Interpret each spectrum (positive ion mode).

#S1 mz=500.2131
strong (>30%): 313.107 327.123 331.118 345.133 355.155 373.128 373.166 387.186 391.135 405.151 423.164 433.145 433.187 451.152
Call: Unknown. Retention 7.4 min.

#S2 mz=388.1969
strong (>30%): 173.096 [C12H13O+] 205.123 [C13H17O2+] 215.107 219.102 233.117 261.112 [C15H17O4+] 275.128 [C16H19O4+] 279.123 [C15H19O5+] 293.139 [C16H21O5+] 307.118 [C16H19O6+] 311.149 [C16H23O6+] 321.133 [C17H21O6+] 339.144 [C17H23O7+] 353.160 [C18H25O7+]
Call: Likely formula C18H26O8 ([M+NH4]+, ion C18H30NO8+). Estimated probability 0.99. Retention 7.4 min.

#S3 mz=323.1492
strong (>30%): 109.065 [C7H9O+] 127.076 [C7H11O2+] 245.117 [C15H17O3+] 265.144 [C15H21O4+] 323.149 [C17H23O6+ (precursor)]
medium (5-30%): 95.049 [C6H7O+] 157.101 [C12H13+] 175.112 [C12H15O+] 179.070 [C10H11O3+] 203.107 [C13H15O2+] 217.123 [C14H17O2+] 231.102 [C14H15O3+] 263.127 [C15H19O4+] 291.123 [C16H19O5+]
Call: Ion formula C17H23O6+; adduct and structure open. Estimated probability 1.00. Retention 7.5 min.

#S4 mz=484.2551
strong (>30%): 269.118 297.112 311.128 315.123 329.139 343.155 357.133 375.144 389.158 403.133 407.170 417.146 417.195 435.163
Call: Unknown. Retention 7.8 min.

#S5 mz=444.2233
strong (>30%): 257.117 285.112 289.144 299.128 [C18H19O4+] 303.123 317.139 [C18H21O5+] 335.149 [C18H23O6+] 345.133 [C19H21O6+] 349.165 [C19H25O6+] 363.144 [C19H23O7+] 377.160 [C20H25O7+] 395.131 395.171 [C20H27O8+] 409.188
Call: Likely formula C21H30O9 ([M+NH4]+, ion C21H34NO9+). Estimated probability 0.99. Retention 8.0 min.

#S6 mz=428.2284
strong (>30%): 241.123 273.149 283.133 [C18H19O3+] 301.144 [C18H21O4+] 315.160 [C19H23O4+] 319.118 319.154 [C18H23O5+] 329.138 [C19H21O5+] 333.170 [C19H25O5+] 351.144 [C18H23O7+] 361.165 [C20H25O6+] 379.137 379.176 [C20H27O7+] 393.194
Call: Likely formula C21H30O8 ([M+NH4]+, ion C21H34NO8+). Estimated probability 0.99. Retention 8.3 min.

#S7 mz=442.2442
strong (>30%): 393.153 393.192 [C21H29O7+]
medium (5-30%): 171.117 [C13H15+] 181.086 [C10H13O3+] 229.122 [C15H17O2+] 273.112 287.128 315.123 315.159 [C19H23O4+] 333.133 347.149 [C19H23O6+] 347.186 [C20H27O5+] 365.160 [C19H25O7+] 375.181 [C21H27O6+]
Call: Likely formula C22H32O8 ([M+NH4]+, ion C22H36NO8+). Estimated probability 0.97. Retention 8.4 min.

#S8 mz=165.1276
strong (>30%): 165.128 [C11H17O+ (precursor)]
medium (5-30%): 81.070 [C6H9+] 105.070 [C8H9+] 109.065 [C7H9O+] 121.101 [C9H13+]
weak (<5%): 79.055 [C6H7+] 91.054 [C7H7+] 93.070 [C7H9+] 95.086 [C7H11+] 107.086 [C8H11+] 119.086 [C9H11+] 123.081 [C8H11O+] 123.117 [C9H15+] 147.117 [C11H15+]
Call: Ion formula C11H17O+; adduct and structure open. Estimated probability 1.00. Retention 8.7 min.

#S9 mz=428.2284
strong (>30%): 241.123 245.117 259.133 273.149 301.144 [C18H21O4+] 319.154 [C18H23O5+] 329.138 [C19H21O5+] 333.170 [C19H25O5+] 347.149 [C19H23O6+] 351.144 [C18H23O7+] 361.165 [C20H25O6+] 379.137 379.176 [C20H27O7+] 393.193
Call: Likely formula C21H30O8 ([M+NH4]+, ion C21H34NO8+). Estimated probability 1.00. Retention 8.8 min.

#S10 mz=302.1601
strong (>30%): 285.134 [C14H21O6+]
medium (5-30%): 99.081 [C6H11O+] 121.101 [C9H13+] 127.076 [C7H11O2+] 139.075 [C8H11O2+] 141.055 [C7H9O3+] 153.128 [C10H17O+] 165.091 [C10H13O2+] 179.107 [C11H15O2+] 181.123 [C11H17O2+] 187.061 [C8H11O5+] 197.118 [C11H17O3+] 225.112 [C12H17O4+] 267.122 [C14H19O5+]
Call: Likely formula C14H20O6 ([M+NH4]+, ion C14H24NO6+). Estimated probability 0.99. Retention 8.8 min.

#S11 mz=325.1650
strong (>30%): 197.081 [C10H13O4+] 233.118 [C14H17O3+] 293.139 [C16H21O5+]
medium (5-30%): 151.076 [C9H11O2+] 159.117 [C12H15+] 187.112 [C13H15O+] 205.122 [C13H17O2+] 215.107 [C14H15O2+] 219.103 [C13H15O3+] 219.137 [C14H19O2+] 247.134 [C15H19O3+] 261.112 [C15H17O4+] 265.144 [C15H21O4+] 275.128 [C16H19O4+]
Call: Likely formula C17H24O6 ([M+H]+, ion C17H25O6+). Estimated probability 0.95. Retention 8.9 min.

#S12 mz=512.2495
strong (>30%): 283.133 325.143 343.154 353.138 357.170 385.165 [C22H25O6+] 403.180 413.154 417.192 [C23H29O7+] 431.167 435.207 445.180 463.198 [C24H31O9+] 477.208
Call: Likely formula C25H34O10 ([M+NH4]+, ion C25H38NO10+). Estimated probability 0.95. Retention 8.9 min.

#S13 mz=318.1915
strong (>30%): 195.102 237.112 [C13H17O4+] 269.139 [C14H21O5+]
medium (5-30%): 149.096 [C10H13O+] 167.107 [C10H15O2+] 177.091 205.086 [C12H13O3+] 209.117 [C12H17O3+]
weak (<5%): 107.086 115.039
Call: Likely formula C15H24O6 ([M+NH4]+, ion C15H28NO6+). Estimated probability 0.99. Retention 9.0 min.

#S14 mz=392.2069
strong (>30%): 149.024 [C8H5O3+] 325.144 [C20H21O4+] 343.155 [C20H23O5+] 361.165 [C20H25O6+]
medium (5-30%): 150.027 173.096 [C12H13O+] 197.082 279.139 [C19H19O2+] 283.134 [C18H19O3+] 297.149 [C19H21O3+] 301.181 [C19H25O3+] 357.169 [C21H25O5+] 361.202 375.180 [C21H27O6+]
Call: Likely formula C21H26O6 ([M+NH4]+, ion C21H30NO6+). Estimated probability 0.99. Retention 9.1 min.

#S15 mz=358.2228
strong (>30%): 165.091 [C10H13O2+] 207.102 225.112 [C12H17O4+] 309.170 [C17H25O5+]
medium (5-30%): 179.107 [C11H15O2+] 183.065 [C9H11O4+] 193.086 [C11H13O3+] 209.154 [C13H21O2+] 221.118 239.128 [C13H19O4+] 291.159 [C17H23O4+] 295.191 [C17H27O4+] 323.186 [C18H27O5+] 341.198
Call: Likely formula C18H28O6 ([M+NH4]+, ion C18H32NO6+). Estimated probability 0.99. Retention 9.2 min.

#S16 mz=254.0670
strong (>30%): 167.994 [C7H6NS2+]
medium (5-30%): 236.057 [C12H14NS2+] 254.067 [C12H16NOS2+ (precursor)]
weak (<5%): 87.081 [C5H11O+]
Call: Likely formula C12H15NOS2 ([M+H]+, ion C12H16NOS2+). Estimated probability 0.98. Retention 9.3 min.

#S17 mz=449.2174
strong (>30%): 285.149 [C18H21O3+] 417.191 [C23H29O7+]
medium (5-30%): 107.086 [C8H11+] 267.139 [C18H19O2+] 303.159 [C18H23O4+] 311.164 [C20H23O3+] 313.143 [C19H21O4+] 331.154 [C19H23O5+] 339.160 [C21H23O4+] 353.175 [C22H25O4+] 371.186 [C22H27O5+] 381.168 389.200 399.180 [C23H27O6+]
Call: Likely formula C24H32O8 ([M+H]+, ion C24H33O8+). Estimated probability 0.94. Retention 9.3 min.

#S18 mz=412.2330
strong (>30%): 243.139 257.154 285.149 [C18H21O3+] 303.123 303.159 [C18H23O4+] 317.175 [C19H25O4+] 331.154 [C19H23O5+] 335.148 335.186 [C19H27O5+] 345.170 [C20H25O5+] 363.143 363.181 [C20H27O6+] 377.196 [C21H29O6+] 395.212
Call: Likely formula C21H30O7 ([M+NH4]+, ion C21H34NO7+). Estimated probability 0.96. Retention 9.3 min.

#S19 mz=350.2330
strong (>30%): 297.185 [C20H25O2+] 315.196 [C20H27O3+] 333.207 [C20H29O4+]
medium (5-30%): 173.133 [C13H17+] 213.128 214.135 215.143 [C15H19O+] 241.123 255.173 269.190 [C19H25O+] 287.200 [C19H27O2+] 301.144 333.170 350.234 [C20H32NO4+ (precursor)]
Call: Likely formula C20H28O4 ([M+NH4]+, ion C20H32NO4+). Estimated probability 0.98. Retention 9.4 min.

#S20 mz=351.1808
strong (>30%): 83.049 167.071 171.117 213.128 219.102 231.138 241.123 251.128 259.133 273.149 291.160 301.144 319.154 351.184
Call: Not annotated. Retention 9.5 min.

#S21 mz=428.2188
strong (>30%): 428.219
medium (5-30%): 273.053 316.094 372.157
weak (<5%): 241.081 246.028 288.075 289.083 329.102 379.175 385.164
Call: Unassigned. Retention 9.5 min.

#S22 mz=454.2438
strong (>30%): 267.138 285.149 299.164 313.144 327.159 [C20H23O4+] 345.170 [C20H25O5+] 359.185 [C21H27O5+] 373.165 [C21H25O6+] 377.197 [C21H29O6+] 387.180 [C22H27O6+] 405.191 [C22H29O7+]
medium (5-30%): 225.129 [C16H17O+] 355.154 [C21H23O5+] 437.217 [C23H33O8+]
Call: Likely formula C23H32O8 ([M+NH4]+, ion C23H36NO8+). Estimated probability 0.97. Retention 9.7 min.

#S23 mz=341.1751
strong (>30%): 252.115 [C17H16O2+•] 267.138 [C18H19O2+] 309.149 [C20H21O3+] 341.175 [C21H25O4+ (precursor)]
medium (5-30%): 83.086 [C6H11+] 97.101 [C7H13+] 111.117 [C8H15+] 149.096 [C10H13O+] 223.112 [C16H15O+] 249.128 [C18H17O+] 253.123 [C17H17O2+] 254.130 [C17H18O2+•] 281.154 [C19H21O2+] 326.152 [C20H22O4+•]
Call: Best ion formula, uncertain: C21H25O4+. Estimated probability 0.84. Retention 9.8 min.

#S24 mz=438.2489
strong (>30%): 269.153 297.149 301.144 311.164 [C20H23O3+] 329.138 329.176 [C20H25O4+] 343.191 [C21H27O4+] 347.186 [C20H27O5+] 357.170 [C21H25O5+] 361.202 [C21H29O5+] 371.186 [C22H27O5+] 389.156 389.197 [C22H29O6+] 421.227
Call: Likely formula C23H32O7 ([M+NH4]+, ion C23H36NO7+). Estimated probability 0.98. Retention 9.9 min.

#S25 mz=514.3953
strong (>30%): 89.060 [C4H9O2+] 133.086 [C6H13O3+]
medium (5-30%): 85.101 [C6H13+] 95.086 [C7H11+] 107.086 [C8H11+] 109.101 [C8H13+] 117.091 [C6H13O2+] 135.081 [C9H11O+] 173.096 [C12H13O+] 177.112 [C8H17O4+] 215.201 [C13H27O2+] 433.178 465.215 497.369 [C25H53O9+]
Call: Likely formula C25H52O9 ([M+NH4]+, ion C25H56NO9+). Likely class: Organooxygen compounds. Estimated probability 0.96. Retention 9.9 min.
Chance of each structure for C25H52O9 [M+NH4]+: CCCCCCCCCOCCOCCOCCOCCOCCOCCOCCOCCO, p=0.27; none of these, p=0.73

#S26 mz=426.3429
strong (>30%): 89.060 [C4H9O2+] 133.086 [C6H13O3+]
medium (5-30%): 85.101 [C6H13+] 95.086 [C7H11+] 177.112 [C8H17O4+] 283.175 [C12H27O7+] 285.149 299.164 307.264 [C20H35O2+] 317.175 345.170 349.201 377.196 409.315 [C21H45O7+]
Call: Likely formula C21H44O7 ([M+NH4]+, ion C21H48NO7+). Likely class: Organooxygen compounds. Estimated probability 0.97. Retention 9.9 min.
Chance of each structure for C21H44O7 [M+NH4]+: CCCCCCCCCOCCOCCOCCOCCOCCOCCO, p=0.27; none of these, p=0.73

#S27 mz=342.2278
strong (>30%): 149.096 [C10H13O+] 229.159 [C16H21O+] 247.169 [C16H23O2+] 275.165 [C17H23O3+] 279.196 [C17H27O3+] 293.175 [C17H25O4+] 297.299 325.203
medium (5-30%): 97.101 [C7H13+] 191.107 223.133 [C13H19O3+] 257.154 [C17H21O2+] 265.181 311.186 [C17H27O5+]
Call: Likely formula C18H28O5 ([M+NH4]+, ion C18H32NO5+). Estimated probability 0.96. Retention 9.9 min.

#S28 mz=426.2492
strong (>30%): 257.154 285.148 299.164 [C19H23O3+] 317.175 [C19H25O4+] 327.159 [C20H23O4+] 331.190 [C20H27O4+] 345.170 [C20H25O5+] 349.202 [C20H29O5+] 359.185 [C21H27O5+] 377.196 [C21H29O6+]
medium (5-30%): 133.101 [C10H13+] 225.128 [C16H17O+] 243.138 271.168
Call: Ion formula C22H36NO7+; adduct and structure open. Estimated probability 1.00. Retention 10.0 min.

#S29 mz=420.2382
strong (>30%): 237.128 251.144 269.154 [C18H21O2+] 279.139 283.169 [C19H23O2+] 297.149 311.164 [C20H23O3+] 325.180 [C21H25O3+] 339.159 [C21H23O4+] 343.191 [C21H27O4+] 371.185 [C22H27O5+] 403.210
medium (5-30%): 293.154 [C20H21O2+] 329.176 [C20H25O4+]
Call: Ion formula C23H34NO6+; adduct and structure open. Estimated probability 0.97. Retention 10.1 min.

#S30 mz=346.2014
strong (>30%): 223.112 265.123 [C18H17O2+] 297.149 [C19H21O3+]
medium (5-30%): 95.086 [C7H11+] 121.101 [C9H13+] 195.117 [C15H15+] 201.164 [C15H21+] 209.133 [C16H17+] 237.128 [C17H17O+] 251.201 255.137 [C17H19O2+] 269.154 [C18H21O2+] 329.175 [C20H25O4+]
weak (<5%): 219.174 [C15H23O+]
Call: Likely formula C20H24O4 ([M+NH4]+, ion C20H28NO4+). Estimated probability 0.99. Retention 10.2 min.

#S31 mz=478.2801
strong (>30%): 105.070 [C8H9+] 109.065 [C7H9O+] 119.086 [C9H11+] 121.101 [C9H13+] 369.212 397.202 [C24H29O5+] 411.216 [C25H31O5+] 429.233
medium (5-30%): 107.086 [C8H11+] 161.096 [C11H13O+] 351.196 [C23H27O3+] 369.170 383.223 [C24H31O4+] 401.196 [C23H29O6+]
Call: Likely formula C26H36O7 ([M+NH4]+, ion C26H40NO7+). Estimated probability 0.97. Retention 10.2 min.

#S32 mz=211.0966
strong (>30%): 95.086 [C7H11+] 101.023 [C4H5O3+] 111.081 [C7H11O+] 123.081 [C8H11O+] 143.034 [C6H7O4+] 151.076 [C9H11O2+] 211.096 [C11H15O4+ (precursor)]
medium (5-30%): 81.070 [C6H9+] 98.984 109.065 [C7H9O+] 140.126 141.055 [C7H9O3+] 153.091 [C9H13O2+] 183.102 [C10H15O3+]
Call: Ion formula C11H15O4+; adduct and structure open. Estimated probability 1.00. Retention 10.3 min.

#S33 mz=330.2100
strong (>30%): 169.105 [C10H17S+] 229.126 [C12H21O2S+]
medium (5-30%): 102.091 [C5H12NO+] 127.058 [C7H11S+] 135.117 [C10H15+] 186.131 [C10H20NS+] 246.153 [C12H24NO2S+] 270.189 [C15H28NOS+]
weak (<5%): 113.042 215.110 330.211 [C17H32NO3S+ (precursor)]
Call: Likely formula C17H31NO3S ([M+H]+, ion C17H32NO3S+). Likely class: Carboxylic acids and derivatives. Estimated probability 0.92. Retention 10.4 min.

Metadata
Source given for the study: Ocean Environmental Samples
Mass spectrometer: Q Exactive
Method: Q Exactive
Data set: 220420 EcoHABMBARI0421 EnvMetabOrbi
